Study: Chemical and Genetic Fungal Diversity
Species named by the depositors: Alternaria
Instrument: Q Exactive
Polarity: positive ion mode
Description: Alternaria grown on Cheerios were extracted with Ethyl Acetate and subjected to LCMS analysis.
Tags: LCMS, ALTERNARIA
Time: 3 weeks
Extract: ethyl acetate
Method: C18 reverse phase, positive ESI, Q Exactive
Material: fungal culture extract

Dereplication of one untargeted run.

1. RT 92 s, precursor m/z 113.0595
LARGE, above 20% of base peak:
57.034 [C3H5O+] / 67.054 [C5H7+] / 69.033 [C4H5O+] / 85.028 [C4H5O2+] / 113.059 [precursor]
SMALL, below 20%:
71.049 [C4H7O+] / 72.937 / 95.049 [C6H7O+]
Call: The ion is C6H9O2+. Estimated probability 1.00.

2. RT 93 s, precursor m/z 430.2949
LARGE, above 20% of base peak:
170.117 [C9H16NO2+] / 182.117 [C10H16NO2+] / 214.107 [C10H16NO4+] / 412.284 [C26H38NO3+]
SMALL, below 20%:
105.070 [C8H9+] / 145.101 [C11H13+] / 161.132 [C12H17+] / 163.148 [C12H19+] / 196.097 [C10H14NO3+] / 196.133 [C11H18NO2+] / 197.012 / 215.022 / 215.110 / 225.163 [C17H21+] / 241.037 / 243.174 [C17H23O+] / 276.015 / 285.028 / 340.225 / 355.212 / 358.236 [C22H32NO3+] / 394.272 [C26H36NO2+] / 413.287 / 430.295 [precursor]
Call: [M+H]+ of C26H39NO4; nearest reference CCC(C)c1c(O)c(C(=O)C2C3C(C)CC(C)CC3C=CC2C2(C)OC2C)c(O)n1C, or a close isomer.

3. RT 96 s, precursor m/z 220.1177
LARGE, above 20% of base peak:
60.045 [C2H6NO+] / 79.054 [C6H7+] / 83.049 [C5H7O+] / 95.049 [C6H7O+] / 113.059 [C6H9O2+] / 125.059 [C7H9O2+] / 143.070 [C7H11O3+] / 147.044 / 147.080 / 149.060 [C9H9O2+] / 159.065 [C7H11O4+] / 161.059 / 161.080 [C7H13O4+] / 164.045 / 175.039 / 175.075 / 191.069 / 192.088 / 195.028 / 197.012 / 201.054 / 203.070 / 203.090 [C9H15O5+] / 215.023
SMALL, below 20%:
71.049 [C4H7O+] / 107.049 [C7H7O+] / 121.064 [C8H9O+] / 141.055 [C7H9O3+]
Call: The ion is C9H18NO5+. Estimated probability 0.98.

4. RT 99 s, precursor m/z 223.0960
LARGE, above 20% of base peak:
111.044 [C6H7O2+] / 141.958 / 149.023 [C8H5O3+] / 149.059 [C9H9O2+] / 159.969 / 181.086 [C10H13O3+] / 205.085 [C12H13O3+] / 223.096 [precursor]
SMALL, below 20%:
58.065 / 113.963 / 119.049 [C8H7O+] / 131.974 / 135.044 [C8H7O2+] / 145.064 [C10H9O+] / 147.044 [C9H7O2+] / 147.080 [C10H11O+] / 155.974 / 159.080 [C11H11O+] / 163.075 [C10H11O2+] / 173.060 [C11H9O2+] / 177.091 [C11H13O2+] / 177.956 / 178.122 / 182.089 / 187.075 [C12H11O2+] / 191.070 [C11H11O3+] / 200.972 / 206.092
Call: Likely formula C12H14O4 ([M+H]+, ion C12H15O4+). Estimated probability 0.87.

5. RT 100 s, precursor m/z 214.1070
LARGE, above 20% of base peak:
172.096 [C8H14NO3+] / 214.107 [precursor]
SMALL, below 20%:
57.070 [C4H9+] / 85.065 [C5H9O+] / 86.096 [C5H12N+] / 149.940 / 151.072 / 173.100
Call: The ion is C10H16NO4+. Estimated probability 1.00.

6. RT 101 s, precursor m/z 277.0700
LARGE, above 20% of base peak:
203.070 [C12H11O3+] / 231.065 [C13H11O4+] / 233.080 [C13H13O4+] / 259.059 [C14H11O5+] / 277.069 [precursor]
SMALL, below 20%:
67.054 [C5H7+] / 81.070 [C6H9+] / 93.070 [C7H9+] / 95.085 / 107.085 / 109.101 / 121.101 / 135.116 / 145.101 [C11H13+] / 147.116 / 163.148 / 175.075 [C11H11O2+] / 177.091 [C11H13O2+] / 196.027 / 205.085 [C12H13O3+] / 217.049 [C12H9O4+] / 217.085 / 217.195 / 232.068 / 235.168 / 254.033 / 260.064 / 261.075
Call: Likely formula C14H12O6 ([M+H]+, ion C14H13O6+). Estimated probability 0.96.

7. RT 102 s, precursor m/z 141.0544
LARGE, above 20% of base peak:
113.059 [C6H9O2+]
SMALL, below 20%:
57.034 [C3H5O+] / 67.054 [C5H7+] / 71.049 [C4H7O+] / 85.028 [C4H5O2+] / 95.049 [C6H7O+] / 114.063 / 141.054 [precursor]
Call: The ion is C7H9O3+. Estimated probability 1.00.

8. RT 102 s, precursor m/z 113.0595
LARGE, above 20% of base peak:
57.034 [C3H5O+] / 67.054 [C5H7+] / 69.033 [C4H5O+] / 71.049 [C4H7O+] / 85.028 [C4H5O2+] / 113.059 [precursor]
SMALL, below 20%:
72.937 / 90.948 / 95.049 [C6H7O+] / 96.081
Call: The ion is C6H9O2+. Estimated probability 1.00.

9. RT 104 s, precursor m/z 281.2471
LARGE, above 20% of base peak:
55.054 [C4H7+] / 57.070 [C4H9+] / 67.054 [C5H7+] / 69.070 [C5H9+] / 71.085 [C5H11+] / 81.070 [C6H9+] / 83.085 [C6H11+] / 93.070 [C7H9+] / 95.085 [C7H11+] / 97.101 [C7H13+] / 107.085 [C8H11+] / 109.101 [C8H13+] / 111.117 [C8H15+] / 119.085 [C9H11+] / 121.101 [C9H13+] / 123.117 [C9H15+] / 133.101 [C10H13+] / 135.117 [C10H15+] / 147.117 [C11H15+] / 149.132 [C11H17+] / 161.132 / 175.148 / 245.226 [C18H29+] / 258.091 / 263.236 [C18H31O+]
SMALL, below 20%:
151.111 [C10H15O+] / 163.148 [C12H19+] / 221.225 [C16H29+]
Call: The ion is C18H33O2+. Estimated probability 1.00.

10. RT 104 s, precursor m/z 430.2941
LARGE, above 20% of base peak:
170.117 [C9H16NO2+ from *c1c(O)c(C(C)CC)n(C)c1O] / 182.117 [C10H16NO2+] / 214.107 [C10H16NO4+] / 412.284 [C26H38NO3+]
SMALL, below 20%:
161.132 [C12H17+] / 163.147 [C12H19+] / 196.096 [C10H14NO3+ from *C(=O)c1c(O)c(C(C)CC)n(C)c1O] / 196.133 [C11H18NO2+] / 215.111 / 316.224 / 340.226 [C22H30NO2+] / 358.237 [C22H32NO3+ from *C1C=CC2CC(C)CC(C)C2C1C(=O)c1c(O)c(C(C)CC)n(C)c1O] / 394.275 [C26H36NO2+] / 413.285 / 430.293 [precursor]
Call: [M+H]+ of C26H39NO4; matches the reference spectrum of CCC(C)c1c(O)c(C(=O)C2C3C(C)CC(C)CC3C=CC2C2(C)OC2C)c(O)n1C. Isomers are not excluded.

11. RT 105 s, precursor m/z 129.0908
LARGE, above 20% of base peak:
55.054 [C4H7+] / 69.070 [C5H9+] / 83.085 [C6H11+]
SMALL, below 20%:
55.018 [C3H3O+] / 83.049 [C5H7O+] / 84.044 / 84.089 / 97.007 / 111.080 [C7H11O+] / 129.091 [precursor]
Call: Likely formula C7H12O2 ([M+H]+, ion C7H13O2+). Likely class: Lactones. Estimated probability 0.92.
Chance of each structure for C7H12O2 [M+H]+: CCC1CCCC(=O)O1: 0.04; 4-butan-2-yloxetan-2-one, CCC(C)C1CC(=O)O1: 0.04; CC1CCC(=O)OC1C: 0.04; none of these: 0.88

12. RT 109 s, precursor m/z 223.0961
LARGE, above 20% of base peak:
111.044 [C6H7O2+] / 149.023 [C8H5O3+] / 149.059 [C9H9O2+] / 159.969 / 181.086 [C10H13O3+] / 205.085 [C12H13O3+] / 223.096 [precursor]
SMALL, below 20%:
58.065 / 93.070 [C7H9+] / 113.963 / 119.049 [C8H7O+] / 121.065 [C8H9O+] / 131.974 / 135.044 [C8H7O2+] / 141.958 / 145.064 [C10H9O+] / 147.044 [C9H7O2+] / 147.080 [C10H11O+] / 155.975 / 159.080 [C11H11O+] / 163.037 / 163.075 [C10H11O2+] / 177.090 [C11H13O2+] / 177.956 / 178.122 / 187.075 [C12H11O2+] / 191.070 [C11H11O3+] / 200.972
Call: Likely formula C12H14O4 ([M+H]+, ion C12H15O4+). Estimated probability 0.87.

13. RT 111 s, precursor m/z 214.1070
LARGE, above 20% of base peak:
172.096 [C8H14NO3+]
SMALL, below 20%:
57.070 [C4H9+] / 85.065 [C5H9O+] / 86.096 [C5H12N+] / 149.940 / 173.100 / 214.107 [precursor]
Call: The ion is C10H16NO4+. Estimated probability 1.00.

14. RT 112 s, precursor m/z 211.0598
LARGE, above 20% of base peak:
123.044 [C7H7O2+] / 165.054 [C9H9O3+] / 193.049 [C10H9O4+]
SMALL, below 20%:
57.070 / 110.060 / 111.055 / 170.081 / 192.065
Call: Likely formula C10H10O5 ([M+H]+, ion C10H11O5+). Estimated probability 0.99.

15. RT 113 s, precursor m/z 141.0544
LARGE, above 20% of base peak:
113.059 [C6H9O2+]
SMALL, below 20%:
57.034 [C3H5O+] / 67.054 [C5H7+] / 71.049 [C4H7O+] / 85.028 [C4H5O2+] / 95.049 [C6H7O+] / 114.063 / 141.054 [precursor]
Call: The ion is C7H9O3+. Estimated probability 1.00.

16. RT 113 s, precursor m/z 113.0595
LARGE, above 20% of base peak:
57.034 [C3H5O+] / 67.054 [C5H7+] / 69.033 [C4H5O+] / 71.049 [C4H7O+] / 85.028 [C4H5O2+] / 113.059 [precursor]
SMALL, below 20%:
53.002 [C3HO+] / 68.049 / 69.070 [C5H9+] / 70.029 / 72.937 / 79.054 / 85.065 [C5H9O+] / 90.947 / 95.049 [C6H7O+] / 96.008 / 96.081
Call: The ion is C6H9O2+. Estimated probability 1.00.
Chance of each structure for C6H10O3 [M+H-H2O]+: (Hydroxyethyl)methacrylate, C=C(C)C(=O)OCCO: 0.14; none of these: 0.86

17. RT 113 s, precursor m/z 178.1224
LARGE, above 20% of base peak:
119.049 [C8H7O+] / 178.122 [precursor]
SMALL, below 20%:
58.065 [C3H8N+] / 81.070 [C6H9+] / 88.021 / 91.054 [C7H7+] / 95.049 [C6H7O+] / 105.070 [C8H9+] / 107.049 [C7H7O+] / 120.044 [C7H6NO+] / 120.052 / 132.044 / 132.081 [C9H10N+] / 133.065 [C9H9O+] / 133.101 [C10H13+] / 135.044 / 136.075 [C8H10NO+] / 137.059 / 138.055 / 143.070 / 149.059 / 150.091 [C9H12NO+] / 151.075 / 155.975 / 160.038 / 160.075 / 161.059 / 161.095 [C11H13O+]
Call: The ion is C11H16NO+. Estimated probability 0.96.
Chance of each structure for C11H16NO [M]+: (2-formylphenyl)methyl-trimethylazanium, C[N+](C)(C)Cc1ccccc1C=O: 0.25; trimethyl(phenacyl)azanium, C[N+](C)(C)CC(=O)c1ccccc1: 0.04; (3-formylphenyl)methyl-trimethylazanium, C[N+](C)(C)Cc1cccc(C=O)c1: 0.03; none of these: 0.68

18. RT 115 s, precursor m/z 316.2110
LARGE, above 20% of base peak:
102.091 [C5H12NO+] / 123.117 [C9H15+] / 316.211 [precursor]
SMALL, below 20%:
62.060 [C2H8NO+] / 81.070 [C6H9+]
Call: Likely formula C16H29NO5 ([M+H]+, ion C16H30NO5+). Estimated probability 0.91.
Chance of each structure for C16H29NO5 [M+H]+: COC(=O)CCC(=O)OCCN1C(C)(C)CC(O)CC1(C)C: 0.11; CC1(C)CC(OC(=O)CCCC(=O)O)CC(C)(C)N1CCO (in silico): 0.03; COC(=O)CCC(=O)OC1CC(C)(C)N(CCO)C(C)(C)C1 (in silico): 0.03; none of these: 0.83

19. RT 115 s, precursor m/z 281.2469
LARGE, above 20% of base peak:
55.054 [C4H7+] / 55.935 / 57.070 [C4H9+] / 67.054 [C5H7+] / 69.070 [C5H9+] / 71.085 [C5H11+] / 81.070 [C6H9+] / 83.085 [C6H11+] / 95.085 [C7H11+] / 97.101 [C7H13+] / 107.085 [C8H11+] / 109.101 [C8H13+] / 111.117 [C8H15+] / 119.085 [C9H11+] / 121.101 [C9H13+] / 123.117 [C9H15+] / 133.101 [C10H13+] / 135.117 [C10H15+] / 147.117 [C11H15+] / 149.132 [C11H17+] / 161.132 / 175.148 / 199.026 / 211.028 / 217.034 / 245.226 [C18H29+] / 258.091 / 263.236 [C18H31O+]
Call: The ion is C18H33O2+. Estimated probability 1.00.

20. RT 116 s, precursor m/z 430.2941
LARGE, above 20% of base peak:
170.117 [C9H16NO2+ from *c1c(O)c(C(C)CC)n(C)c1O] / 182.117 [C10H16NO2+] / 214.107 [C10H16NO4+] / 412.283 [C26H38NO3+]
SMALL, below 20%:
105.070 [C8H9+] / 145.101 [C11H13+] / 161.132 [C12H17+] / 196.097 [C10H14NO3+ from *C(=O)c1c(O)c(C(C)CC)n(C)c1O] / 196.133 [C11H18NO2+] / 215.111 / 224.165 [C13H22NO2+] / 316.226 [C20H30NO2+] / 340.226 [C22H30NO2+] / 358.236 [C22H32NO3+ from *C1C=CC2CC(C)CC(C)C2C1C(=O)c1c(O)c(C(C)CC)n(C)c1O] / 384.288 [C25H38NO2+] / 394.274 [C26H36NO2+] / 413.286 / 430.296 [precursor]
Call: Level 2: C26H39NO4 | [M+H]+ | CCC(C)c1c(O)c(C(=O)C2C3C(C)CC(C)CC3C=CC2C2(C)OC2C)c(O)n1C

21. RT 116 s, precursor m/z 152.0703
LARGE, above 20% of base peak:
110.060 [C6H8NO+] / 152.070 [precursor]
SMALL, below 20%:
67.054 [C5H7+] / 79.054 [C6H7+] / 81.070 [C6H9+] / 83.049 [C5H7O+] / 88.004 / 88.023 / 91.054 [C7H7+] / 93.070 [C7H9+] / 95.049 [C6H7O+] / 95.085 / 105.033 [C7H5O+] / 105.070 / 107.049 [C7H7O+] / 107.085 / 108.015 / 109.064 [C7H9O+] / 111.044 [C6H7O2+] / 111.080 / 111.968 / 117.020 / 123.080 / 125.059 [C7H9O2+] / 125.096 / 129.979 / 135.044 [C8H7O2+] / 135.080
Call: The ion is C8H10NO2+. Estimated probability 1.00.

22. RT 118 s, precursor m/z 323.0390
LARGE, above 20% of base peak:
231.029 [C12H7O5+] / 243.028 [C13H7O5+] / 261.039 [C13H9O6+] / 272.080
SMALL, below 20%:
56.965 / 70.065 / 84.960 / 111.044 [C6H7O2+] / 165.066 / 175.039 [C10H7O3+] / 181.097 / 183.063 / 213.006 / 243.007 / 259.024 [C13H7O6+] / 262.042 / 274.998 / 277.034 [C13H9O7+] / 287.019 / 290.091 / 299.040
Call: Likely formula C14H10O9 ([M+H]+, ion C14H11O9+). Estimated probability 0.96.
